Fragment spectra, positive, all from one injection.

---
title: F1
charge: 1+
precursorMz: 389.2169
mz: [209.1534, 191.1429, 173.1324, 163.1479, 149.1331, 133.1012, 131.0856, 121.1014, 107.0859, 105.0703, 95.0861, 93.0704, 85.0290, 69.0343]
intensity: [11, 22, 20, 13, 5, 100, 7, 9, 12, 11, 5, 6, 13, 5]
ion: ["C13H21O2+", "C13H19O+", "C13H17+", "C12H19+", "C11H17+", "C10H13+", "C10H11+", "C9H13+", "C8H11+", "C8H9+", "C7H11+", "C7H9+", "C4H5O2+", "C4H5O+"]
Interpretation: Likely formula C19H32O8 ([M+H]+, ion C19H33O8+). CE 27.5.

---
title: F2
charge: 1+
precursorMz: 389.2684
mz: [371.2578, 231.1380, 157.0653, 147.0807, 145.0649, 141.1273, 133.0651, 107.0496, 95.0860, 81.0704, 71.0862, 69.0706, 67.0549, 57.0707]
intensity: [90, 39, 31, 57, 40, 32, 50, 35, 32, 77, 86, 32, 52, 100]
ion: ["C24H35O3+", "C15H19O2+", "C11H9O+", "C10H11O+", "C10H9O+", "C9H17O+", "C9H9O+", "C7H7O+", "C7H11+", "C6H9+", "C5H11+", "C5H9+", "C5H7+", "C4H9+"]
Interpretation: Composition C24H37O4+; not identified further. CE 27.5.

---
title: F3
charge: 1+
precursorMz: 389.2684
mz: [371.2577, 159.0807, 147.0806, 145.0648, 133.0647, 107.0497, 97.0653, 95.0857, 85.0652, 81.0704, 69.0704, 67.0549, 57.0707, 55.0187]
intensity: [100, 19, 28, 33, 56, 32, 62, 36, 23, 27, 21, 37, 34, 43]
ion: ["C24H35O3+", "C11H11O+", "C10H11O+", "C10H9O+", "C9H9O+", "C7H7O+", "C6H9O+", "C7H11+", "C5H9O+", "C6H9+", "C5H9+", "C5H7+", "C4H9+", "C3H3O+"]
Interpretation: Composition C24H37O4+; not identified further. CE 27.5.

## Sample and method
Species named by the depositors: Ginkgo biloba
MS platform: Q Exactive
Title: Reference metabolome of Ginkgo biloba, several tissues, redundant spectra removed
